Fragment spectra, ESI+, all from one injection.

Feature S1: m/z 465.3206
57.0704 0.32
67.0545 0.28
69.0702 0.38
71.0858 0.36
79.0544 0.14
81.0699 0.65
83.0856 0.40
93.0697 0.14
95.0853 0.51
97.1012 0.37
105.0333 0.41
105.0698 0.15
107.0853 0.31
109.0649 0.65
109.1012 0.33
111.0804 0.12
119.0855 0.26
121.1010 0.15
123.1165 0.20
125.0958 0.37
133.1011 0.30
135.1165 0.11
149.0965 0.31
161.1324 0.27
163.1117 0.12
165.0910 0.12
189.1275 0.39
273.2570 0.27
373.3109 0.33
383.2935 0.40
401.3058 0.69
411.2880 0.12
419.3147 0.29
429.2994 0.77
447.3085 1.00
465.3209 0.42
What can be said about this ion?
The ion is C27H45O6+. Confidence 0.96. RT = 6.1 min.
Peak formulas, by exact mass: 57.0704 = C4H9+; 67.0545 = C5H7+; 69.0702 = C5H9+; 71.0858 = C5H11+; 79.0544 = C6H7+; 81.0699 = C6H9+; 83.0856 = C6H11+; 93.0697 = C7H9+; 95.0853 = C7H11+; 97.1012 = C7H13+; 105.0333 = C7H5O+; 105.0698 = C8H9+; 107.0853 = C8H11+; 109.0649 = C7H9O+; 109.1012 = C8H13+; 111.0804 = C7H11O+; 119.0855 = C9H11+; 121.1010 = C9H13+; 123.1165 = C9H15+; 125.0958 = C8H13O+; 133.1011 = C10H13+; 135.1165 = C10H15+; 149.0965 = C10H13O+; 161.1324 = C12H17+; 163.1117 = C11H15O+; 165.0910 = C10H13O2+; 189.1275 = C13H17O+; 273.2570 = C20H33+ (loss of C7H12O6); 373.3109 = C25H41O2+ (loss of C2H4O4); 383.2935 = C26H39O2+ (loss of CH6O4); 401.3058 = C26H41O3+ (loss of CH2O2 + H2O); 411.2880 = C27H39O3+ (loss of 3 H2O); 419.3147 = C26H43O4+ (loss of CH2O2); 429.2994 = C27H41O4+ (loss of 2 H2O); 447.3085 = C27H43O5+ (loss of H2O); 465.3209 = C27H45O6+ precursor

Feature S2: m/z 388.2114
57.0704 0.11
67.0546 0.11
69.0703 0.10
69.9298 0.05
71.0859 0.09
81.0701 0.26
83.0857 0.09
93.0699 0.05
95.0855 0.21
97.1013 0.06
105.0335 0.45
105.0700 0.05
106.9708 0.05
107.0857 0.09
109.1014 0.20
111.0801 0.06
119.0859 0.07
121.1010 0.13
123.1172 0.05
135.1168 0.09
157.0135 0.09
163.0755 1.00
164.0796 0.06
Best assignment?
The ion is C22H30NO5+. Confidence 0.98. RT = 6.2 min.
Peak formulas, by exact mass: 57.0704 = C4H9+; 67.0546 = C5H7+; 69.0703 = C5H9+; 71.0859 = C5H11+; 81.0701 = C6H9+; 83.0857 = C6H11+; 93.0699 = C7H9+; 95.0855 = C7H11+; 97.1013 = C7H13+; 105.0335 = C7H5O+; 105.0700 = C8H9+; 107.0857 = C8H11+; 109.1014 = C8H13+; 111.0801 = C7H11O+; 119.0859 = C9H11+; 121.1010 = C9H13+; 123.1172 = C9H15+; 135.1168 = C10H15+; 157.0135 = C6H5O5+; 163.0755 = C10H11O2+

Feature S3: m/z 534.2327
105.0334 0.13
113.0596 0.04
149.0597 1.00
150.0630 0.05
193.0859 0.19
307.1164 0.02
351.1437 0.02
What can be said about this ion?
Likely formula C27H32O10 ([M+NH4]+, ion C27H36NO10+). Confidence 0.97. RT = 6.2 min.
Peak formulas, by exact mass: 105.0334 = C7H5O+; 113.0596 = C6H9O2+; 149.0597 = C9H9O2+; 193.0859 = C11H13O3+
Possible structures for C27H32O10 [M+NH4]+ (probability): O=C(CCCC(=O)OCCOCCOC(=O)c1ccccc1)OCCOCCOC(=O)c1ccccc1 (in silico), p=20%; other, p=80%

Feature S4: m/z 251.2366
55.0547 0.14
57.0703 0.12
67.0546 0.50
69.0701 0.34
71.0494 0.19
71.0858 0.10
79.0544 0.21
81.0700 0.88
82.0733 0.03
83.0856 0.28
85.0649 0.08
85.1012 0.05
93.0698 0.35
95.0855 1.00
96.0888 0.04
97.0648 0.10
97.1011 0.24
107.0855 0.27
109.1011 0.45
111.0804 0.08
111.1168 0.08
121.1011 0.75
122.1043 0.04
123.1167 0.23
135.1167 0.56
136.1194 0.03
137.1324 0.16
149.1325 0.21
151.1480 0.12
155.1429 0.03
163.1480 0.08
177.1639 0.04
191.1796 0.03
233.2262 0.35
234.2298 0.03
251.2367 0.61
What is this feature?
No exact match. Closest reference: FA 18:1 ([M+H-H2O]+ 265.2526), shifted by -14.0157 (-CH2). That gives C17H31O+. RT = 6.2 min.
Peak formulas, by exact mass: 55.0547 = C4H7+ (loss of C13H24O); 57.0703 = C4H9+ (loss of C13H22O); 67.0546 = C5H7+ (loss of C12H24O); 69.0701 = C5H9+ (loss of C12H22O); 71.0494 = C4H7O+ (loss of C13H24); 71.0858 = C5H11+ (loss of C12H20O); 79.0544 = C6H7+ (loss of C11H24O); 81.0700 = C6H9+ (loss of C11H22O); 83.0856 = C6H11+ (loss of C11H20O); 85.0649 = C5H9O+ (loss of C12H22); 85.1012 = C6H13+ (loss of C11H18O); 93.0698 = C7H9+ (loss of C10H22O); 95.0855 = C7H11+ (loss of C10H20O); 97.0648 = C6H9O+ (loss of C11H22); 97.1011 = C7H13+ (loss of C10H18O); 107.0855 = C8H11+ (loss of C9H20O); 109.1011 = C8H13+ (loss of C9H18O); 111.0804 = C7H11O+ (loss of C10H20); 111.1168 = C8H15+ (loss of C9H16O); 121.1011 = C9H13+ (loss of C8H18O); 123.1167 = C9H15+ (loss of C8H16O); 135.1167 = C10H15+ (loss of C7H16O); 137.1324 = C10H17+ (loss of C7H14O); 149.1325 = C11H17+ (loss of C6H14O); 151.1480 = C11H19+ (loss of C6H12O); 155.1429 = C10H19O+ (loss of C7H12); 163.1480 = C12H19+ (loss of C5H12O); 177.1639 = C13H21+ (loss of C4H10O); 191.1796 = C14H23+ (loss of C3H8O); 233.2262 = C17H29+ (loss of H2O); 251.2367 = C17H31O+ precursor

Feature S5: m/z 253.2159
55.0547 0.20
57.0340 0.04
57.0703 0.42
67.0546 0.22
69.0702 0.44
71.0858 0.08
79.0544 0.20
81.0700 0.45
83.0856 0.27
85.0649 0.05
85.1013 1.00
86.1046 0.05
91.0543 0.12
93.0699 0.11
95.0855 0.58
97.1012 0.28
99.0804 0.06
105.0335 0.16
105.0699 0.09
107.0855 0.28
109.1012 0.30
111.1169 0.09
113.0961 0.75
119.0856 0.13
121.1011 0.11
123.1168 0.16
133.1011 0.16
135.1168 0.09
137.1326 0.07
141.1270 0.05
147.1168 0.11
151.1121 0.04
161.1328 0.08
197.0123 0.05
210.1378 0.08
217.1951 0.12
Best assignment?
The ion is C16H29O2+. Class: Fatty Acyls. Confidence 1.00. RT = 6.3 min.
Peak formulas, by exact mass: 55.0547 = C4H7+ (loss of C12H22O2); 57.0340 = C3H5O+ (loss of C13H24O); 57.0703 = C4H9+ (loss of C12H20O2); 67.0546 = C5H7+ (loss of C11H22O2); 69.0702 = C5H9+ (loss of C11H20O2); 71.0858 = C5H11+ (loss of C11H18O2); 79.0544 = C6H7+ (loss of C10H22O2); 81.0700 = C6H9+ (loss of C10H20O2); 83.0856 = C6H11+ (loss of C10H18O2); 85.0649 = C5H9O+ (loss of C11H20O); 85.1013 = C6H13+ (loss of C10H16O2); 91.0543 = C7H7+ (loss of C9H22O2); 93.0699 = C7H9+ (loss of C9H20O2); 95.0855 = C7H11+ (loss of C9H18O2); 97.1012 = C7H13+ (loss of C9H16O2); 99.0804 = C6H11O+ (loss of C10H18O); 105.0699 = C8H9+ (loss of C8H20O2); 107.0855 = C8H11+ (loss of C8H18O2); 109.1012 = C8H13+ (loss of C8H16O2); 111.1169 = C8H15+ (loss of C8H14O2); 113.0961 = C7H13O+ (loss of C9H16O); 119.0856 = C9H11+ (loss of C7H18O2); 121.1011 = C9H13+ (loss of C7H16O2); 123.1168 = C9H15+ (loss of C7H14O2); 133.1011 = C10H13+ (loss of C6H16O2); 135.1168 = C10H15+ (loss of C6H14O2); 137.1326 = C10H17+ (loss of C6H12O2); 141.1270 = C9H17O+ (loss of C7H12O); 151.1121 = C10H15O+ (loss of C6H14O); 217.1951 = C16H25+ (loss of 2 H2O)

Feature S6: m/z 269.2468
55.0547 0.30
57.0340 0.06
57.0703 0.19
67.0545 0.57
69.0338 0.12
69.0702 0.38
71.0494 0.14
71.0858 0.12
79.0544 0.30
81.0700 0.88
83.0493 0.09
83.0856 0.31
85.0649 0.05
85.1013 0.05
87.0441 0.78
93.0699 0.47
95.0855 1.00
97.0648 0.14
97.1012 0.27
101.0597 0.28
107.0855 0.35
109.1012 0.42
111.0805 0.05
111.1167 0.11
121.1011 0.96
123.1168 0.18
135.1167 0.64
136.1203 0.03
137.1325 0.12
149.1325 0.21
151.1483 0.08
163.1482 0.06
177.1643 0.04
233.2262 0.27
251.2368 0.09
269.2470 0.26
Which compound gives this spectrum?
The ion is C17H33O2+. Confidence 1.00. RT = 6.2 min.
Peak formulas, by exact mass: 55.0547 = C4H7+; 57.0340 = C3H5O+; 57.0703 = C4H9+; 67.0545 = C5H7+; 69.0338 = C4H5O+; 69.0702 = C5H9+; 71.0494 = C4H7O+ (loss of C13H26O); 71.0858 = C5H11+ (loss of C12H22O2); 79.0544 = C6H7+ (loss of C11H26O2); 81.0700 = C6H9+ (loss of C11H24O2); 83.0493 = C5H7O+ (loss of C12H26O); 83.0856 = C6H11+ (loss of C11H22O2); 85.0649 = C5H9O+ (loss of C12H24O); 85.1013 = C6H13+ (loss of C11H20O2); 87.0441 = C4H7O2+ (loss of C13H26); 93.0699 = C7H9+ (loss of C10H24O2); 95.0855 = C7H11+ (loss of C10H22O2); 97.0648 = C6H9O+ (loss of C11H24O); 97.1012 = C7H13+ (loss of C10H20O2); 101.0597 = C5H9O2+ (loss of C12H24); 107.0855 = C8H11+ (loss of C9H22O2); 109.1012 = C8H13+ (loss of C9H20O2); 111.0805 = C7H11O+ (loss of C10H22O); 111.1167 = C8H15+ (loss of C9H18O2); 121.1011 = C9H13+ (loss of C8H20O2); 123.1168 = C9H15+ (loss of C8H18O2); 135.1167 = C10H15+ (loss of C7H18O2); 137.1325 = C10H17+ (loss of C7H16O2); 151.1483 = C11H19+ (loss of C6H14O2); 233.2262 = C17H29+ (loss of 2 H2O); 251.2368 = C17H31O+ (loss of H2O); 269.2470 = C17H33O2+ precursor

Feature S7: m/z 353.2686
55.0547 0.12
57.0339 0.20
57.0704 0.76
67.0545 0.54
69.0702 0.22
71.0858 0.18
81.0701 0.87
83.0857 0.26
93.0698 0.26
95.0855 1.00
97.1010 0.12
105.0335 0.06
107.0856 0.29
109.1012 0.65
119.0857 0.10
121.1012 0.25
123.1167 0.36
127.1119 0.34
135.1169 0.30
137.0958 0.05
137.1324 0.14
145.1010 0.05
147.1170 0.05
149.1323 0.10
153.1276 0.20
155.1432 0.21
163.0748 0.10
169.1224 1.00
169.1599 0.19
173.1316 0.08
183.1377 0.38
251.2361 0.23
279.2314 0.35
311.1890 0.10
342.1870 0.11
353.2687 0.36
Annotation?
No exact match. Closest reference: 8-hydroxy-8-(3-octyloxiran-2-yl)octanoic acid, CCCCCCCCC1OC1C(O)CCCCCCC(=O)O ([M+H-H2O]+ 297.2424), shifted by +56.0262 (+C3H4O). That gives C21H37O4+. The formula is firmer than the structure. RT = 6.3 min.
Peak formulas, by exact mass: 55.0547 = C4H7+; 57.0704 = C4H9+; 67.0545 = C5H7+; 69.0702 = C5H9+; 71.0858 = C5H11+; 81.0701 = C6H9+; 83.0857 = C6H11+; 93.0698 = C7H9+; 95.0855 = C7H11+; 97.1010 = C7H13+; 107.0856 = C8H11+; 109.1012 = C8H13+; 119.0857 = C9H11+; 121.1012 = C9H13+; 123.1167 = C9H15+; 127.1119 = C8H15O+; 135.1169 = C10H15+; 137.0958 = C9H13O+; 137.1324 = C10H17+; 147.1170 = C11H15+; 149.1323 = C11H17+; 153.1276 = C10H17O+; 155.1432 = C10H19O+ (loss of C11H18O3); 173.1316 = C13H17+ (loss of C8H20O4); 183.1377 = C11H19O2+ (loss of C10H18O2); 251.2361 = C17H31O+ (loss of C4H6O3); 279.2314 = C18H31O2+ (loss of C3H6O2); 353.2687 = C21H37O4+ precursor

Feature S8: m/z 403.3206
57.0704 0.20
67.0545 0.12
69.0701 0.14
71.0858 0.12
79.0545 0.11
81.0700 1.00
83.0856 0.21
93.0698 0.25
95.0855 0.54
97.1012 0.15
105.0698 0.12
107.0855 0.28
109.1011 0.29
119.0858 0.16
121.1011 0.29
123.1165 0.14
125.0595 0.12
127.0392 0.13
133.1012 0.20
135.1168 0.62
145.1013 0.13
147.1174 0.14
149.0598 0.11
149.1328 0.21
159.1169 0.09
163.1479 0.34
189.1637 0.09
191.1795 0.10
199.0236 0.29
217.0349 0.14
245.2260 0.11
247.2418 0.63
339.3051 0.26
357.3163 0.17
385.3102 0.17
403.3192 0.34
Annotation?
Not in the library, but it fragments like Ursolic acid (CC1CCC2(C(=O)O)CCC3(C)C(=CCC4C5(C)CCC(O)C(C)(C)C5CCC43C)C2C1C) offset by -54.0470 = -C4H6. Formula C26H42O3, [M+H]+. Treat the relationship as a lead only. RT = 6.3 min.
Peak formulas, by exact mass: 57.0704 = C4H9+; 67.0545 = C5H7+; 69.0701 = C5H9+; 79.0545 = C6H7+; 81.0700 = C6H9+; 83.0856 = C6H11+; 93.0698 = C7H9+; 95.0855 = C7H11+; 97.1012 = C7H13+; 105.0698 = C8H9+; 107.0855 = C8H11+; 109.1011 = C8H13+; 119.0858 = C9H11+; 121.1011 = C9H13+; 123.1165 = C9H15+; 133.1012 = C10H13+; 135.1168 = C10H15+; 145.1013 = C11H13+; 147.1174 = C11H15+; 149.1328 = C11H17+; 159.1169 = C12H15+; 163.1479 = C12H19+; 189.1637 = C14H21+; 191.1795 = C14H23+; 339.3051 = C25H39+ (loss of CH2O2 + H2O); 357.3163 = C25H41O+ (loss of CH2O2); 385.3102 = C26H41O2+ (loss of H2O); 403.3192 = C26H43O3+ precursor

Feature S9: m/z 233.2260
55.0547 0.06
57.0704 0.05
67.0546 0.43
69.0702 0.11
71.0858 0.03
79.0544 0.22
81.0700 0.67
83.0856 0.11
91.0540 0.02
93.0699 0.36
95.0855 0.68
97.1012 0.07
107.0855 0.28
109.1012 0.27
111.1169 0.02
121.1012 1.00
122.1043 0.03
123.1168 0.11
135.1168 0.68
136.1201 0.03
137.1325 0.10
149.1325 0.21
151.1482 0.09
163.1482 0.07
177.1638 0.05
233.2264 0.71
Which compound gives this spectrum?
The ion is C17H29+. Confidence 1.00. RT = 6.2 min.
Peak formulas, by exact mass: 55.0547 = C4H7+ (loss of C13H22); 57.0704 = C4H9+ (loss of C13H20); 67.0546 = C5H7+ (loss of C12H22); 69.0702 = C5H9+ (loss of C12H20); 79.0544 = C6H7+ (loss of C11H22); 81.0700 = C6H9+ (loss of C11H20); 83.0856 = C6H11+ (loss of C11H18); 93.0699 = C7H9+ (loss of C10H20); 95.0855 = C7H11+ (loss of C10H18); 97.1012 = C7H13+ (loss of C10H16); 107.0855 = C8H11+ (loss of C9H18); 109.1012 = C8H13+ (loss of C9H16); 121.1012 = C9H13+ (loss of C8H16); 123.1168 = C9H15+ (loss of C8H14); 135.1168 = C10H15+ (loss of C7H14); 137.1325 = C10H17+ (loss of C7H12); 149.1325 = C11H17+ (loss of C6H12); 151.1482 = C11H19+ (loss of C6H10); 163.1482 = C12H19+ (loss of C5H10); 177.1638 = C13H21+ (loss of C4H8); 233.2264 = C17H29+ precursor

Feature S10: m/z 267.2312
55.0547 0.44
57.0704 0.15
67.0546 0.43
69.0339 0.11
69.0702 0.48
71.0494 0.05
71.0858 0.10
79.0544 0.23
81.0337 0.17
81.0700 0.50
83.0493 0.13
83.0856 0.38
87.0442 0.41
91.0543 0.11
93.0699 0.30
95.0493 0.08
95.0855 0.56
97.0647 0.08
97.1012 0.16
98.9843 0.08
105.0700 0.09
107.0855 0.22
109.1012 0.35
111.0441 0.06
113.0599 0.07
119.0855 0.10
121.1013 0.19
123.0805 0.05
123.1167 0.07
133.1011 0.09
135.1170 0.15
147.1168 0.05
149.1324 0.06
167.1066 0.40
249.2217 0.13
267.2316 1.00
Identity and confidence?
The ion is C17H31O2+. Confidence 1.00. RT = 6.3 min.
Peak formulas, by exact mass: 55.0547 = C4H7+; 57.0704 = C4H9+; 67.0546 = C5H7+; 69.0339 = C4H5O+ (loss of C13H26O); 69.0702 = C5H9+ (loss of C12H22O2); 71.0494 = C4H7O+ (loss of C13H24O); 71.0858 = C5H11+ (loss of C12H20O2); 79.0544 = C6H7+ (loss of C11H24O2); 81.0337 = C5H5O+ (loss of C12H26O); 81.0700 = C6H9+ (loss of C11H22O2); 83.0493 = C5H7O+ (loss of C12H24O); 83.0856 = C6H11+ (loss of C11H20O2); 87.0442 = C4H7O2+ (loss of C13H24); 91.0543 = C7H7+ (loss of C10H24O2); 93.0699 = C7H9+ (loss of C10H22O2); 95.0493 = C6H7O+ (loss of C11H24O); 95.0855 = C7H11+ (loss of C10H20O2); 97.0647 = C6H9O+ (loss of C11H22O); 97.1012 = C7H13+ (loss of C10H18O2); 105.0700 = C8H9+ (loss of C9H22O2); 107.0855 = C8H11+ (loss of C9H20O2); 109.1012 = C8H13+ (loss of C9H18O2); 111.0441 = C6H7O2+ (loss of C11H24); 113.0599 = C6H9O2+ (loss of C11H22); 119.0855 = C9H11+ (loss of C8H20O2); 121.1013 = C9H13+ (loss of C8H18O2); 123.0805 = C8H11O+ (loss of C9H20O); 123.1167 = C9H15+ (loss of C8H16O2); 133.1011 = C10H13+ (loss of C7H18O2); 135.1170 = C10H15+ (loss of C7H16O2); 149.1324 = C11H17+ (loss of C6H14O2); 167.1066 = C10H15O2+ (loss of C7H16); 249.2217 = C17H29O+ (loss of H2O); 267.2316 = C17H31O2+ precursor

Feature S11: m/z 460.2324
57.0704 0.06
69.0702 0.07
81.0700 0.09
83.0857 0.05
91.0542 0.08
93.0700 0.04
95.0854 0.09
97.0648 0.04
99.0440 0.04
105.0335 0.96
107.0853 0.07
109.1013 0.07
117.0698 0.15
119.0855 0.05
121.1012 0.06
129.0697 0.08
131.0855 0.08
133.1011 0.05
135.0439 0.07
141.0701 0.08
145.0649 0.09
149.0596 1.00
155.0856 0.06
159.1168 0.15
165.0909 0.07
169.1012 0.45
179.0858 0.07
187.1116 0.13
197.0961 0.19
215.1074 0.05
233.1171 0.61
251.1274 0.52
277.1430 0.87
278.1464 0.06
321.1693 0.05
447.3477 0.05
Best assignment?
Likely formula C25H30O7 ([M+NH4]+, ion C25H34NO7+). Confidence 0.97. RT = 6.1 min.
Peak formulas, by exact mass: 57.0704 = C4H9+; 69.0702 = C5H9+; 81.0700 = C6H9+; 83.0857 = C6H11+; 91.0542 = C7H7+; 93.0700 = C7H9+; 95.0854 = C7H11+; 97.0648 = C6H9O+; 99.0440 = C5H7O2+; 105.0335 = C7H5O+; 107.0853 = C8H11+; 109.1013 = C8H13+; 117.0698 = C9H9+; 119.0855 = C9H11+; 121.1012 = C9H13+; 129.0697 = C10H9+; 131.0855 = C10H11+; 133.1011 = C10H13+; 135.0439 = C8H7O2+; 141.0701 = C11H9+; 145.0649 = C10H9O+; 149.0596 = C9H9O2+; 155.0856 = C12H11+; 159.1168 = C12H15+; 165.0909 = C10H13O2+; 169.1012 = C13H13+; 179.0858 = C14H11+; 187.1116 = C13H15O+; 197.0961 = C14H13O+; 215.1074 = C14H15O2+; 233.1171 = C14H17O3+; 251.1274 = C14H19O4+; 277.1430 = C16H21O4+ (loss of C9H13NO3); 321.1693 = C18H25O5+ (loss of C7H9NO2)

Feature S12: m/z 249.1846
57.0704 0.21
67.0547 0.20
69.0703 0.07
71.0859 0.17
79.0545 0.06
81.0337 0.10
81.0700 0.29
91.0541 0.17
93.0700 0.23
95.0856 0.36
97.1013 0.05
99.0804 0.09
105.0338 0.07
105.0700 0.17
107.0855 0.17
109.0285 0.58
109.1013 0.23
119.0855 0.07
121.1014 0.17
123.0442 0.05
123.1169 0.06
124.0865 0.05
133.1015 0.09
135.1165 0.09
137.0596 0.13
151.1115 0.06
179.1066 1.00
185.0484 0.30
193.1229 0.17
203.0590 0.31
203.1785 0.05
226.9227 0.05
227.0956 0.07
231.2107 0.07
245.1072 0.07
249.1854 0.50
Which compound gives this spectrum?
The ion is C16H25O2+. Confidence 0.99. RT = 6.3 min.
Peak formulas, by exact mass: 57.0704 = C4H9+ (loss of C12H16O2); 67.0547 = C5H7+ (loss of C11H18O2); 69.0703 = C5H9+ (loss of C11H16O2); 71.0859 = C5H11+ (loss of C11H14O2); 79.0545 = C6H7+ (loss of C10H18O2); 81.0337 = C5H5O+ (loss of C11H20O); 81.0700 = C6H9+ (loss of C10H16O2); 91.0541 = C7H7+ (loss of C9H18O2); 93.0700 = C7H9+ (loss of C9H16O2); 95.0856 = C7H11+ (loss of C9H14O2); 97.1013 = C7H13+ (loss of C9H12O2); 99.0804 = C6H11O+ (loss of C10H14O); 105.0338 = C7H5O+ (loss of C9H20O); 105.0700 = C8H9+ (loss of C8H16O2); 107.0855 = C8H11+ (loss of C8H14O2); 109.0285 = C6H5O2+ (loss of C10H20); 109.1013 = C8H13+ (loss of C8H12O2); 119.0855 = C9H11+ (loss of C7H14O2); 121.1014 = C9H13+ (loss of C7H12O2); 123.0442 = C7H7O2+ (loss of C9H18); 123.1169 = C9H15+ (loss of C7H10O2); 133.1015 = C10H13+ (loss of C6H12O2); 135.1165 = C10H15+ (loss of C6H10O2); 137.0596 = C8H9O2+ (loss of C8H16); 151.1115 = C10H15O+ (loss of C6H10O); 179.1066 = C11H15O2+ (loss of C5H10); 193.1229 = C12H17O2+ (loss of C4H8); 203.1785 = C15H23+ (loss of CH2O2); 249.1854 = C16H25O2+ precursor
Possible structures for C16H24O2 [M+H]+ (probability): 2,5-bis(2-methylbutan-2-yl)cyclohexa-2,5-diene-1,4-dione, CCC(C)(C)C1=CC(=O)C(C(C)(C)CC)=CC1=O, p=26%; 11-hydroxyhexadeca-7,9-diyn-6-one, CCCCCC(=O)C#CC#CC(O)CCCCC, p=12%; other, p=62%

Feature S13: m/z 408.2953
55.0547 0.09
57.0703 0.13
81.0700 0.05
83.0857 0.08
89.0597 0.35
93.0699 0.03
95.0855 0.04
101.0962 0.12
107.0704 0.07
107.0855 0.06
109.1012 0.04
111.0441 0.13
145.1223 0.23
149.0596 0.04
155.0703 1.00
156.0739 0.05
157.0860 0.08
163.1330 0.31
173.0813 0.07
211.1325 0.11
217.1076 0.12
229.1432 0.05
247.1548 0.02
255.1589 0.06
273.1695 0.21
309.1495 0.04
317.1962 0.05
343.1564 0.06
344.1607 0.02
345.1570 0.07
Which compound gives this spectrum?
Likely formula C20H38O7 ([M+NH4]+, ion C20H42NO7+). Confidence 0.97. RT = 6.3 min.
Peak formulas, by exact mass: 55.0547 = C4H7+; 57.0703 = C4H9+; 81.0700 = C6H9+; 83.0857 = C6H11+; 89.0597 = C4H9O2+; 95.0855 = C7H11+; 101.0962 = C6H13O+; 107.0704 = C4H11O3+; 107.0855 = C8H11+; 109.1012 = C8H13+; 111.0441 = C6H7O2+; 145.1223 = C8H17O2+; 149.0596 = C9H9O2+; 155.0703 = C8H11O3+; 157.0860 = C8H13O3+; 163.1330 = C8H19O3+; 173.0813 = C8H13O4+; 211.1325 = C12H19O3+ (loss of C8H23NO4); 217.1076 = C10H17O5+ (loss of C10H25NO2)
Possible structures for C20H38O7 [M+NH4]+ (probability): CCCCOCCOCCOC(=O)CCCCC(=O)OCCOCCCC (in silico), p=20%; other, p=80%

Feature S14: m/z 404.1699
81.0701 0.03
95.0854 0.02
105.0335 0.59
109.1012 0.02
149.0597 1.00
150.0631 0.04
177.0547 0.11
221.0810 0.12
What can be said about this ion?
Likely formula C21H22O7 ([M+NH4]+, ion C21H26NO7+). Confidence 0.96. RT = 6.1 min.
Peak formulas, by exact mass: 105.0335 = C7H5O+; 149.0597 = C9H9O2+; 177.0547 = C10H9O3+; 221.0810 = C12H13O4+ (loss of C9H13NO3)
Possible structures for C21H22O7 [M+NH4]+ (probability): O=C(OCCOCCOCCOC(=O)c1ccccc1)C(=O)c1ccccc1, p=44%; CC(OC(=O)c1ccccc1)C(=O)OCCOCCOC(=O)c1ccccc1 (in silico), p=8%; other, p=48%

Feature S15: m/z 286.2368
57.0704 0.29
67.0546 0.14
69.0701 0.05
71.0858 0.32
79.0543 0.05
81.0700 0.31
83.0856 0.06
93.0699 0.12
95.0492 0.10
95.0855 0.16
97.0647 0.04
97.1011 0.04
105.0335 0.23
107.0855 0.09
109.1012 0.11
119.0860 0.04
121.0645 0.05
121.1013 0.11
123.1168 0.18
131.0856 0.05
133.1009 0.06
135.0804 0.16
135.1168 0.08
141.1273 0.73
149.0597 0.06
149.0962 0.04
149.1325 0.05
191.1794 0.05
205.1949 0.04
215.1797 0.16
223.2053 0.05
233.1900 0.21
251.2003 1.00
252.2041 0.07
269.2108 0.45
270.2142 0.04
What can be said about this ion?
Likely formula C16H28O3 ([M+NH4]+, ion C16H32NO3+). Confidence 0.99. RT = 6.1 min.
Peak formulas, by exact mass: 57.0704 = C4H9+; 67.0546 = C5H7+; 69.0701 = C5H9+; 71.0858 = C5H11+; 79.0543 = C6H7+; 81.0700 = C6H9+; 83.0856 = C6H11+; 93.0699 = C7H9+ (loss of C9H23NO3); 95.0492 = C6H7O+ (loss of C10H25NO2); 95.0855 = C7H11+ (loss of C9H21NO3); 105.0335 = C7H5O+ (loss of C9H27NO2); 107.0855 = C8H11+ (loss of C8H21NO3); 109.1012 = C8H13+ (loss of C8H19NO3); 119.0860 = C9H11+ (loss of C7H21NO3); 121.0645 = C8H9O+ (loss of C8H23NO2); 121.1013 = C9H13+ (loss of C7H19NO3); 123.1168 = C9H15+ (loss of C7H17NO3); 131.0856 = C10H11+ (loss of C6H21NO3); 133.1009 = C10H13+ (loss of C6H19NO3); 135.0804 = C9H11O+ (loss of C7H21NO2); 135.1168 = C10H15+ (loss of C6H17NO3); 141.1273 = C9H17O+ (loss of C7H15NO2); 149.0962 = C10H13O+ (loss of C6H19NO2); 149.1325 = C11H17+ (loss of C5H15NO3); 191.1794 = C14H23+ (loss of C2H9NO3); 205.1949 = C15H25+ (loss of CH7NO3); 215.1797 = C16H23+ (loss of H9NO3); 223.2053 = C15H27O+ (loss of CH5NO2); 233.1900 = C16H25O+ (loss of 2 H2O + NH3); 251.2003 = C16H27O2+ (loss of H2O + NH3); 269.2108 = C16H29O3+ (loss of NH3)

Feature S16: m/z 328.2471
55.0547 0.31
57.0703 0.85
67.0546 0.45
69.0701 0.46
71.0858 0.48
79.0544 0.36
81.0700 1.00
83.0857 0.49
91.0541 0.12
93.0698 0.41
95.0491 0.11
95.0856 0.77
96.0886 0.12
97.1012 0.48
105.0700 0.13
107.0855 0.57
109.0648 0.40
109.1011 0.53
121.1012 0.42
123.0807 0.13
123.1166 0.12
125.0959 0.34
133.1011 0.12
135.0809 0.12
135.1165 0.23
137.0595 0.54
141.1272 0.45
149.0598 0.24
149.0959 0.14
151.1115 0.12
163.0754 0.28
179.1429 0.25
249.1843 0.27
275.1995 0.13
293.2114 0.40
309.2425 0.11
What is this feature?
Likely formula C18H30O4 ([M+NH4]+, ion C18H34NO4+). Confidence 0.91. RT = 6.3 min.
Peak formulas, by exact mass: 55.0547 = C4H7+; 57.0703 = C4H9+; 67.0546 = C5H7+; 69.0701 = C5H9+; 71.0858 = C5H11+; 79.0544 = C6H7+; 81.0700 = C6H9+; 83.0857 = C6H11+; 91.0541 = C7H7+; 93.0698 = C7H9+; 95.0491 = C6H7O+; 95.0856 = C7H11+; 97.1012 = C7H13+; 105.0700 = C8H9+; 107.0855 = C8H11+; 109.0648 = C7H9O+; 109.1011 = C8H13+; 121.1012 = C9H13+; 123.0807 = C8H11O+; 123.1166 = C9H15+; 125.0959 = C8H13O+; 133.1011 = C10H13+ (loss of C8H21NO4); 135.0809 = C9H11O+ (loss of C9H23NO3); 135.1165 = C10H15+ (loss of C8H19NO4); 137.0595 = C8H9O2+ (loss of C10H25NO2); 141.1272 = C9H17O+ (loss of C9H17NO3); 149.0598 = C9H9O2+ (loss of C9H25NO2); 149.0959 = C10H13O+ (loss of C8H21NO3); 151.1115 = C10H15O+ (loss of C8H19NO3); 163.0754 = C10H11O2+ (loss of C8H23NO2); 179.1429 = C12H19O+ (loss of C6H15NO3); 249.1843 = C16H25O2+ (loss of C2H9NO2); 275.1995 = C18H27O2+ (loss of 2 H2O + NH3); 293.2114 = C18H29O3+ (loss of H2O + NH3)

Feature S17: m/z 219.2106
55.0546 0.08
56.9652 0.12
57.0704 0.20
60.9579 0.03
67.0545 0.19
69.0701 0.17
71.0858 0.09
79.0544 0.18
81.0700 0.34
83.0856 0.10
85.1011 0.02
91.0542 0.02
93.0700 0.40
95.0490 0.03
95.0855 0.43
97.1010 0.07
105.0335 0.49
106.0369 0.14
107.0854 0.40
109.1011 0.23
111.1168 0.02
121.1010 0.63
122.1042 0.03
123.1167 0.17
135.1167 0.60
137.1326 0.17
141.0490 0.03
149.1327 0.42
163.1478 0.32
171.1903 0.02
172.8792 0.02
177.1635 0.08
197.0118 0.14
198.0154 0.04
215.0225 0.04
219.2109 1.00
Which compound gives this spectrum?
The ion is C16H27+. Confidence 1.00. RT = 6.1 min.
Peak formulas, by exact mass: 55.0546 = C4H7+ (loss of C12H20); 57.0704 = C4H9+ (loss of C12H18); 67.0545 = C5H7+ (loss of C11H20); 69.0701 = C5H9+ (loss of C11H18); 71.0858 = C5H11+ (loss of C11H16); 79.0544 = C6H7+ (loss of C10H20); 81.0700 = C6H9+ (loss of C10H18); 83.0856 = C6H11+ (loss of C10H16); 93.0700 = C7H9+ (loss of C9H18); 95.0855 = C7H11+ (loss of C9H16); 97.1010 = C7H13+ (loss of C9H14); 107.0854 = C8H11+ (loss of C8H16); 109.1011 = C8H13+ (loss of C8H14); 121.1010 = C9H13+ (loss of C7H14); 123.1167 = C9H15+ (loss of C7H12); 135.1167 = C10H15+ (loss of C6H12); 137.1326 = C10H17+ (loss of C6H10); 149.1327 = C11H17+ (loss of C5H10); 163.1478 = C12H19+ (loss of C4H8); 177.1635 = C13H21+ (loss of C3H6); 219.2109 = C16H27+ precursor

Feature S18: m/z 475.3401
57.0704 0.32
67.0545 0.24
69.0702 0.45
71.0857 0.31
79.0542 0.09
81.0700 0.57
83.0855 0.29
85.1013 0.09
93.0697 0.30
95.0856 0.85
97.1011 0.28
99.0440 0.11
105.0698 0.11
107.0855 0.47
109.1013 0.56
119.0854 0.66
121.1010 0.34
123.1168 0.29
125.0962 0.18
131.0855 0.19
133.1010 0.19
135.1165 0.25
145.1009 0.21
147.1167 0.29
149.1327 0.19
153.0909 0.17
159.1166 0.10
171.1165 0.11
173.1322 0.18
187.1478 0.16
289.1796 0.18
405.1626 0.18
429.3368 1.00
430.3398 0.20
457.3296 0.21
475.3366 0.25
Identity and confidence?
The ion is C29H47O5+. Confidence 0.99. RT = 6.1 min.
Peak formulas, by exact mass: 57.0704 = C4H9+; 67.0545 = C5H7+; 69.0702 = C5H9+; 71.0857 = C5H11+; 79.0542 = C6H7+; 81.0700 = C6H9+; 83.0855 = C6H11+; 85.1013 = C6H13+; 93.0697 = C7H9+; 95.0856 = C7H11+; 97.1011 = C7H13+; 99.0440 = C5H7O2+; 105.0698 = C8H9+; 107.0855 = C8H11+; 109.1013 = C8H13+; 119.0854 = C9H11+; 121.1010 = C9H13+; 123.1168 = C9H15+; 125.0962 = C8H13O+; 131.0855 = C10H11+; 133.1010 = C10H13+; 135.1165 = C10H15+; 145.1009 = C11H13+; 147.1167 = C11H15+; 149.1327 = C11H17+; 153.0909 = C9H13O2+; 159.1166 = C12H15+; 171.1165 = C13H15+; 173.1322 = C13H17+; 187.1478 = C14H19+; 289.1796 = C18H25O3+ (loss of C11H22O2); 429.3368 = C28H45O3+ (loss of CH2O2); 457.3296 = C29H45O4+ (loss of H2O); 475.3366 = C29H47O5+ precursor

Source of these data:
Species: Homo sapiens
Instrument: Q Exactive
Preparation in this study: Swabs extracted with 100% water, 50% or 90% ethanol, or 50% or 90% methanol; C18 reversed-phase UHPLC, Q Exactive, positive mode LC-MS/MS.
Dose: 1 mg feces
Material: feces
Method: C18 RP-UHPLC Q Exactive positive
Study: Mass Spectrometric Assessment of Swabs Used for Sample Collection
Tags: Swab, metabolomics, GNPS, feces
MassIVE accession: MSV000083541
